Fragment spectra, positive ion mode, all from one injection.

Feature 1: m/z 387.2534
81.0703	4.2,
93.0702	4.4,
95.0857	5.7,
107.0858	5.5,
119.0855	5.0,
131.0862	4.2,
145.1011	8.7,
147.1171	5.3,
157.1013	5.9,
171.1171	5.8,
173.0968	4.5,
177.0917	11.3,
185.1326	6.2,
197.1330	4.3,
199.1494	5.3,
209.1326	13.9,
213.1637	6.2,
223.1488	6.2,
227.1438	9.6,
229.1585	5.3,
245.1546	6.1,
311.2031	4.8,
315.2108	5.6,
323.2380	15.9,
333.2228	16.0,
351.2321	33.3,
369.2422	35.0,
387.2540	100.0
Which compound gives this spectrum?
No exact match. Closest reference: 3alpha,6beta,7beta,12alpha-Tetrahydroxy-5beta-cholan-24-oic Acid, CC(CCC(=O)O)C1CCC2C3C(O)C(O)C4CC(O)CCC4(C)C3CC(O)C12C ([M+H-2H2O]+ 389.2686), shifted by -2.0157 (-H2). 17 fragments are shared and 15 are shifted. Ion formula C24H35O4+. Treat the relationship as a lead only. It comes off at 3.8 min.
Peak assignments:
387.2540: C24H35O4+ (precursor)
369.2422: C24H33O3+ loss of H2O
351.2321: C24H31O2+ loss of 2 H2O
333.2228: C24H29O+ loss of 3 H2O
323.2380: C23H31O+ loss of CH2O2 + H2O
315.2108: C24H27+ loss of H8O4
245.1546: C16H21O2+
229.1585: C16H21O+
227.1438: C16H19O+
223.1488: C17H19+
213.1637: C16H21+
209.1326: C16H17+
199.1494: C15H19+
197.1330: C15H17+
185.1326: C14H17+
173.0968: C12H13O+
171.1171: C13H15+
157.1013: C12H13+
147.1171: C11H15+
145.1011: C11H13+
131.0862: C10H11+
119.0855: C9H11+
107.0858: C8H11+
95.0857: C7H11+
93.0702: C7H9+

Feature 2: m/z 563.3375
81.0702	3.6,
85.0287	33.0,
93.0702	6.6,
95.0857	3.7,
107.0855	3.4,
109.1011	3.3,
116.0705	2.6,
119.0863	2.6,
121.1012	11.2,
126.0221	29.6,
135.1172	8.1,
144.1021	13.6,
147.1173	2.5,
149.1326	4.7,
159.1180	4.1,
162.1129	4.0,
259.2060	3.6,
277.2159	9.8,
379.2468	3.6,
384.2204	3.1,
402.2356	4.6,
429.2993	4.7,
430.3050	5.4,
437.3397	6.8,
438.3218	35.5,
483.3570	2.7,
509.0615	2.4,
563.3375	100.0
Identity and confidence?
Likely formula C27H50N2O8S ([M+H]+, ion C27H51N2O8S+). Estimated probability 0.91. It comes off at 3.8 min.
Chance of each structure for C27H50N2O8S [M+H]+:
C[N+](C)(C)CC(CC(=O)[O-])OC(=O)CCCCCCCC=CCCCCCCCC(=O)NCCS(=O)(=O)O (in silico), p=0.19
not listed, p=0.81
Peak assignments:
563.3375: C27H51N2O8S+ (precursor)
438.3218: C25H44NO5+
402.2356: C19H34N2O7+•
384.2204: C20H34NO4S+
277.2159: C18H29O2+
259.2060: C18H27O+
162.1129: C7H16NO3+
159.1180: C12H15+
149.1326: C11H17+
147.1173: C11H15+
144.1021: C7H14NO2+
135.1172: C10H15+
126.0221: C2H8NO3S+
121.1012: C9H13+
119.0863: C9H11+
116.0705: C5H10NO2+
109.1011: C8H13+
107.0855: C8H11+
95.0857: C7H11+
93.0702: C7H9+
85.0287: C4H5O2+
81.0702: C6H9+

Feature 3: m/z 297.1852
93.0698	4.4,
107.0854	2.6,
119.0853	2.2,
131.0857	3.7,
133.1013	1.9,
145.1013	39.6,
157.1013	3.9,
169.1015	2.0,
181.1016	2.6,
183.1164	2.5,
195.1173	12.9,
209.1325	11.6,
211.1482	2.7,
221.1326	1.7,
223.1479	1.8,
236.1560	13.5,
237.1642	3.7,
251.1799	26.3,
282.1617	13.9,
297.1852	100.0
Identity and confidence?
Composition C20H25O2+; not identified further. Estimated probability 1.00. It comes off at 3.9 min.
Peak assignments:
297.1852: C20H25O2+ (precursor)
282.1617: C19H22O2+•
251.1799: C19H23+ loss of CH2O2
237.1642: C18H21+ loss of C2H4O2
236.1560: C18H20+•
223.1479: C17H19+ loss of C3H6O2
221.1326: C17H17+ loss of C3H8O2
211.1482: C16H19+ loss of C4H6O2
209.1325: C16H17+ loss of C4H8O2
195.1173: C15H15+
183.1164: C14H15+
181.1016: C14H13+
169.1015: C13H13+
157.1013: C12H13+
145.1013: C11H13+
133.1013: C10H13+
131.0857: C10H11+
119.0853: C9H11+
107.0854: C8H11+
93.0698: C7H9+

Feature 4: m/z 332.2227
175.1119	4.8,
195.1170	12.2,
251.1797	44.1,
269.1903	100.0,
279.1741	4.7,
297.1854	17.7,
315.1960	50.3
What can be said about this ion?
Composition C20H30NO3+; not identified further. Estimated probability 1.00. It comes off at 3.9 min.
Peak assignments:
315.1960: C20H27O3+ loss of NH3
297.1854: C20H25O2+ loss of H2O + NH3
279.1741: C20H23O+ loss of 2 H2O + NH3
269.1903: C19H25O+ loss of CH5NO2
251.1797: C19H23+ loss of CH7NO3
175.1119: C12H15O+

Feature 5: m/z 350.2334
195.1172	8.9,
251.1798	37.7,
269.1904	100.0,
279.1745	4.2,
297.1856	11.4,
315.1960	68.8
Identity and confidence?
Composition C20H32NO4+; not identified further. Estimated probability 1.00. It comes off at 3.9 min.
Peak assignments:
315.1960: C20H27O3+ loss of H2O + NH3
297.1856: C20H25O2+ loss of 2 H2O + NH3
279.1745: C20H23O+ loss of H9NO3
269.1904: C19H25O+ loss of CH7NO3
251.1798: C19H23+ loss of CH9NO4

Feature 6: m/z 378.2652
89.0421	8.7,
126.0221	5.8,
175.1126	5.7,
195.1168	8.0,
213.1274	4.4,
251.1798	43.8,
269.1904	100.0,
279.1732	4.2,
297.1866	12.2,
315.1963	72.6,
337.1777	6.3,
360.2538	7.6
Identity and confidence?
Composition C22H36NO4+; not identified further. Estimated probability 0.99. It comes off at 3.9 min.
Peak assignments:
360.2538: C22H34NO3+ loss of H2O
315.1963: C20H27O3+ loss of C2H9NO
297.1866: C20H25O2+ loss of C2H11NO2
269.1904: C19H25O+
251.1798: C19H23+
195.1168: C15H15+
175.1126: C12H15O+

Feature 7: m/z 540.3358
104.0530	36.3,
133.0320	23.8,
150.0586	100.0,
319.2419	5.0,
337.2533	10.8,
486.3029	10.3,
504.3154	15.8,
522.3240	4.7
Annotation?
Likely formula C29H49NO6S ([M+H]+, ion C29H50NO6S+). Estimated probability 0.98. It comes off at 4.0 min.
Peak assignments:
522.3240: C29H48NO5S+ loss of H2O
504.3154: C29H46NO4S+ loss of 2 H2O
486.3029: C29H44NO3S+ loss of 3 H2O
150.0586: C5H12NO2S+
133.0320: C5H9O2S+
104.0530: C4H10NS+

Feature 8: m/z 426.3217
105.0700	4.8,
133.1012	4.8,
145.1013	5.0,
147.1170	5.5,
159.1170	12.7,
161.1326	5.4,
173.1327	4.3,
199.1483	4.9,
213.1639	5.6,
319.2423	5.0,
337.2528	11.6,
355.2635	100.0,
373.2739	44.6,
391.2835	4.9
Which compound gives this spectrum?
Composition C24H44NO5+; not identified further. Likely class: Steroids and steroid derivatives. Estimated probability 1.00. It comes off at 4.1 min.
Peak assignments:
391.2835: C24H39O4+ loss of H2O + NH3
373.2739: C24H37O3+ loss of 2 H2O + NH3
355.2635: C24H35O2+ loss of H9NO3
337.2528: C24H33O+ loss of H11NO4
213.1639: C16H21+
199.1483: C15H19+
173.1327: C13H17+
161.1326: C12H17+
159.1170: C12H15+
147.1170: C11H15+
145.1013: C11H13+
133.1012: C10H13+
105.0700: C8H9+

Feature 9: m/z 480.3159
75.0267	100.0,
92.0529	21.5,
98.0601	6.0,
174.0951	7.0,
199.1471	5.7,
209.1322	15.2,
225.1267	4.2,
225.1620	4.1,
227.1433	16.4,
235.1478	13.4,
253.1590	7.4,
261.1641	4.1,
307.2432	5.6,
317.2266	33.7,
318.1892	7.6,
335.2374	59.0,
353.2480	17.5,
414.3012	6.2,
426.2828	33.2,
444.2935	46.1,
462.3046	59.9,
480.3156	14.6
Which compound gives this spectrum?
Likely formula C27H45NO4S ([M+H]+, ion C27H46NO4S+). Estimated probability 0.92. It comes off at 4.2 min.
Chance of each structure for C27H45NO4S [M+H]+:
CSCCNC(=O)CCC(C)C1CCC2C3C(O)CC4CC(O)CCC4(C)C3CC(=O)C12C (in silico), p=0.14
not listed, p=0.86
Peak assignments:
480.3156: C27H46NO4S+ (precursor)
462.3046: C27H44NO3S+ loss of H2O
444.2935: C27H42NO2S+ loss of 2 H2O
426.2828: C27H40NOS+ loss of 3 H2O
414.3012: C26H40NO3+ loss of CH6OS
353.2480: C24H33O2+
335.2374: C24H31O+
318.1892: C19H28NOS+
317.2266: C24H29+
261.1641: C20H21+
253.1590: C18H21O+
235.1478: C18H19+
227.1433: C16H19O+
209.1322: C16H17+
174.0951: C8H16NOS+
98.0601: C5H8NO+
92.0529: C3H10NS+
75.0267: C3H7S+

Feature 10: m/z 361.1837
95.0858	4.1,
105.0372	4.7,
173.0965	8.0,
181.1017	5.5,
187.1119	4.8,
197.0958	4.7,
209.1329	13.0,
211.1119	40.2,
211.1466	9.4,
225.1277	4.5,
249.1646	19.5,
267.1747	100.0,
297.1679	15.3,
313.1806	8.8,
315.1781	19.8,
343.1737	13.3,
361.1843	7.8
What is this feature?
The ion is best explained as C21H29O3S+. It comes off at 4.3 min.
Peak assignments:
361.1843: C21H29O3S+ (precursor)
343.1737: C21H27O2S+ loss of H2O
315.1781: C20H27OS+ loss of CH2O2
313.1806: C20H25O3+ loss of CH4S
297.1679: C20H25S+ loss of CH2O2 + H2O
267.1747: C19H23O+ loss of C2H6O2S
249.1646: C19H21+
225.1277: C16H17O+
211.1119: C15H15O+
209.1329: C16H17+
197.0958: C14H13O+
187.1119: C13H15O+
181.1017: C14H13+
173.0965: C12H13O+
105.0372: C4H9OS+
95.0858: C7H11+

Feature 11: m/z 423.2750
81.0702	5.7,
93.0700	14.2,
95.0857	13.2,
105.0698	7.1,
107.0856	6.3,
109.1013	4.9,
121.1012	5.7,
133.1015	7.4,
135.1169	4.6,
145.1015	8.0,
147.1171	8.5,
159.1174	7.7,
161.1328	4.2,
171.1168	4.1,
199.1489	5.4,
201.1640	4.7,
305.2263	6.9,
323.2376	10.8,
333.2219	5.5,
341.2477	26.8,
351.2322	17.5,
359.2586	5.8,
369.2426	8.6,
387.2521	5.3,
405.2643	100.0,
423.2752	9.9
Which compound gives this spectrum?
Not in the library, but it fragments like 12-Ketolithocholic acid (CC(CCC(=O)O)C1CCC2C3CCC4CC(O)CCC4(C)C3CC(=O)C12C) offset by +31.9898 = +O2. 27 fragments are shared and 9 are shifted. Likely C24H38O6, observed as [M+H]+. Treat the relationship as a lead only. It comes off at 4.3 min.
Peak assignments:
423.2752: C24H39O6+ (precursor)
405.2643: C24H37O5+ loss of H2O
369.2426: C24H33O3+ loss of 3 H2O
359.2586: C23H35O3+ loss of CH2O2 + H2O
351.2322: C24H31O2+ loss of H8O4
341.2477: C23H33O2+ loss of CH6O4
201.1640: C15H21+
199.1489: C15H19+
171.1168: C13H15+
161.1328: C12H17+
159.1174: C12H15+
147.1171: C11H15+
145.1015: C11H13+
135.1169: C10H15+
133.1015: C10H13+
121.1012: C9H13+
109.1013: C8H13+
107.0856: C8H11+
105.0698: C8H9+
95.0857: C7H11+
93.0700: C7H9+
81.0702: C6H9+

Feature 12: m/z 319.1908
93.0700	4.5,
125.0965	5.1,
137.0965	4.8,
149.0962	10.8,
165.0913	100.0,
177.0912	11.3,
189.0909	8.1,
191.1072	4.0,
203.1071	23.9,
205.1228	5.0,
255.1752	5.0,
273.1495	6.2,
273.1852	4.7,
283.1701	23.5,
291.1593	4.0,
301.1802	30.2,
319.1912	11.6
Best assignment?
Composition C19H27O4+; not identified further. Estimated probability 1.00. It comes off at 4.4 min.
Peak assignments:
319.1912: C19H27O4+ (precursor)
301.1802: C19H25O3+ loss of H2O
291.1593: C17H23O4+ loss of C2H4
283.1701: C19H23O2+ loss of 2 H2O
273.1852: C18H25O2+ loss of CH2O2
273.1495: C17H21O3+ loss of C2H6O
255.1752: C18H23O+ loss of CH2O2 + H2O
205.1228: C13H17O2+
203.1071: C13H15O2+
191.1072: C12H15O2+
189.0909: C12H13O2+
177.0912: C11H13O2+
165.0913: C10H13O2+
149.0962: C10H13O+
137.0965: C9H13O+
125.0965: C8H13O+
93.0700: C7H9+

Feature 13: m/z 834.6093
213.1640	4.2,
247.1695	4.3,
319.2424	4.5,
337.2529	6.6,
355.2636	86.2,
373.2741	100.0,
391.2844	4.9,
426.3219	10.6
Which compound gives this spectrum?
Composition C48H84NO10+; not identified further. Estimated probability 0.95. It comes off at 4.4 min.
Peak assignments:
426.3219: C24H44NO5+
391.2844: C24H39O4+
373.2741: C24H37O3+
355.2636: C24H35O2+
337.2529: C24H33O+
319.2424: C24H31+
247.1695: C16H23O2+
213.1640: C16H21+

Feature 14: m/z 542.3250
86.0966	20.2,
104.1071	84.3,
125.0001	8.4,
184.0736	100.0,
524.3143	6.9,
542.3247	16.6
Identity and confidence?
[M+H]+ of LPC 20:5, C28H48NO7P (rule-based lipid annotation). It comes off at 5.3 min.
Peak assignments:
542.3247: C28H49NO7P+ (precursor)
524.3143: C28H47NO6P+ loss of H2O
184.0736: C5H15NO4P+
125.0001: C2H6O4P+
104.1071: C5H14NO+
86.0966: C5H12N+

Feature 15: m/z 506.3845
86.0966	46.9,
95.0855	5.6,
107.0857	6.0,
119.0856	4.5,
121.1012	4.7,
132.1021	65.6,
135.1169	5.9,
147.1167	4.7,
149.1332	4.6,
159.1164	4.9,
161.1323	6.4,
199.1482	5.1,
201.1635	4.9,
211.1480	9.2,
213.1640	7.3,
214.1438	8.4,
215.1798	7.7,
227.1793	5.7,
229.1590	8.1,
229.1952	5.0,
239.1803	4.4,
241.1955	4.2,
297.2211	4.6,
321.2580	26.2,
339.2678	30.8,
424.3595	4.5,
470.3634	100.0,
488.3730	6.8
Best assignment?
Likely formula C30H51NO5 ([M+H]+, ion C30H52NO5+). Likely class: Steroids and steroid derivatives. Estimated probability 0.99. It comes off at 5.7 min.
Chance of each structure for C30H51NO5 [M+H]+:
leucinodeoxycholic acid, CC(C)CC(NC(=O)CCC(C)C1CCC2C3CCC4CC(O)CCC4(C)C3CC(O)C12C)C(=O)O, p=0.49
Ile-DCA, CCC(C)C(NC(=O)CCC(C)C1CCC2C3CCC4CC(O)CCC4(C)C3CC(O)C12C)C(=O)O, p=0.11
Leucine conjugated chenodeoxycholic acid, CC(C)CC(NC(=O)CCC(C)C1CCC2C3C(O)CC4CC(O)CCC4(C)C3CCC12C)C(=O)O, p=0.03
not listed, p=0.37
Peak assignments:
488.3730: C30H50NO4+ loss of H2O
470.3634: C30H48NO3+ loss of 2 H2O
424.3595: C29H46NO+ loss of CH6O4
241.1955: C18H25+
239.1803: C18H23+
229.1952: C17H25+
229.1590: C16H21O+
227.1793: C17H23+
215.1798: C16H23+
214.1438: C11H20NO3+
213.1640: C16H21+
211.1480: C16H19+
201.1635: C15H21+
199.1482: C15H19+
161.1323: C12H17+
159.1164: C12H15+
149.1332: C11H17+
147.1167: C11H15+
135.1169: C10H15+
132.1021: C6H14NO2+
121.1012: C9H13+
119.0856: C9H11+
107.0857: C8H11+
95.0855: C7H11+
86.0966: C5H12N+

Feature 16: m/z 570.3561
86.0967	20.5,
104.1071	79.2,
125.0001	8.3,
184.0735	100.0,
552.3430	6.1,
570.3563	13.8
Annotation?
Lipid: LPC 22:5 (C30H52NO7P, [M+H]+). It comes off at 6.0 min.
Peak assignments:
570.3563: C30H53NO7P+ (precursor)
184.0735: C5H15NO4P+
125.0001: C2H6O4P+
104.1071: C5H14NO+
86.0967: C5H12N+

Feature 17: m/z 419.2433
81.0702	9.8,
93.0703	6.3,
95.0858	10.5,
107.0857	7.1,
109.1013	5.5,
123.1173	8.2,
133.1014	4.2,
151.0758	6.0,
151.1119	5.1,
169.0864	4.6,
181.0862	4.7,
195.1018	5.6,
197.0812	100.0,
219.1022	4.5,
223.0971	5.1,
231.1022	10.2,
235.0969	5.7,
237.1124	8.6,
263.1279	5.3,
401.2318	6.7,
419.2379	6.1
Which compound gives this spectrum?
Composition C24H35O6+; not identified further. Likely class: Prenol lipids. Estimated probability 0.99. It comes off at 6.5 min.
Peak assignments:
401.2318: C24H33O5+ loss of H2O
263.1279: C15H19O4+
237.1124: C13H17O4+
235.0969: C13H15O4+
231.1022: C14H15O3+
223.0971: C12H15O4+
219.1022: C13H15O3+
197.0812: C10H13O4+
195.1018: C11H15O3+
181.0862: C10H13O3+
169.0864: C9H13O3+
151.1119: C10H15O+
151.0758: C9H11O2+
133.1014: C10H13+
123.1173: C9H15+
109.1013: C8H13+
107.0857: C8H11+
95.0858: C7H11+
93.0703: C7H9+
81.0702: C6H9+

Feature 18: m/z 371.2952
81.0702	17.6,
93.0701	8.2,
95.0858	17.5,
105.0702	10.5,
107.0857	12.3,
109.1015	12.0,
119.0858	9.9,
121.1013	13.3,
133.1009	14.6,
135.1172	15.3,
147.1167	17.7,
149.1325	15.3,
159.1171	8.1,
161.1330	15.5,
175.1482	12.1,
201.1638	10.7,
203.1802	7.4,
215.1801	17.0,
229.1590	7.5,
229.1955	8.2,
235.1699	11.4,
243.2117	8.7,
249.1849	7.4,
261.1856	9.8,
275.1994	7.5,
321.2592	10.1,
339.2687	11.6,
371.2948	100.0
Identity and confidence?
Composition C25H39O2+; not identified further. Likely class: Steroids and steroid derivatives. Estimated probability 1.00. It comes off at 6.7 min.
Peak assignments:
371.2948: C25H39O2+ (precursor)
339.2687: C24H35O+ loss of CH4O
321.2592: C24H33+ loss of CH6O2
261.1856: C17H25O2+
249.1849: C16H25O2+
243.2117: C18H27+
235.1699: C15H23O2+
229.1955: C17H25+
229.1590: C16H21O+
215.1801: C16H23+
203.1802: C15H23+
201.1638: C15H21+
175.1482: C13H19+
161.1330: C12H17+
159.1171: C12H15+
149.1325: C11H17+
147.1167: C11H15+
135.1172: C10H15+
133.1009: C10H13+
121.1013: C9H13+
119.0858: C9H11+
109.1015: C8H13+
107.0857: C8H11+
105.0702: C8H9+
95.0858: C7H11+
93.0701: C7H9+
81.0702: C6H9+

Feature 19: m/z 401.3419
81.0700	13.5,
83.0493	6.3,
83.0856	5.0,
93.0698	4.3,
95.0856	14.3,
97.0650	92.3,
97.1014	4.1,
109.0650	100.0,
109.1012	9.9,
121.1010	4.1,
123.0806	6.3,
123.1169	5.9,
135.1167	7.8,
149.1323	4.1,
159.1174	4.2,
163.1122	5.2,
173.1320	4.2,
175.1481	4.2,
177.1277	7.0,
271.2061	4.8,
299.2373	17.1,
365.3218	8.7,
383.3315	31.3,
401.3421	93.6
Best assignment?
Composition C27H45O2+; not identified further. Likely class: Steroids and steroid derivatives. Estimated probability 0.99. It comes off at 7.7 min.
Peak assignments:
401.3421: C27H45O2+ (precursor)
383.3315: C27H43O+ loss of H2O
365.3218: C27H41+ loss of 2 H2O
299.2373: C21H31O+
271.2061: C19H27O+
177.1277: C12H17O+
175.1481: C13H19+
173.1320: C13H17+
163.1122: C11H15O+
159.1174: C12H15+
149.1323: C11H17+
135.1167: C10H15+
123.1169: C9H15+
123.0806: C8H11O+
121.1010: C9H13+
109.1012: C8H13+
109.0650: C7H9O+
97.1014: C7H13+
97.0650: C6H9O+
95.0856: C7H11+
93.0698: C7H9+
83.0856: C6H11+
83.0493: C5H7O+
81.0700: C6H9+

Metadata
Species: Mus musculus
Acquired on: Q Exactive
Run details: material: feces
Title: IHCair BSH mouse fecal QE
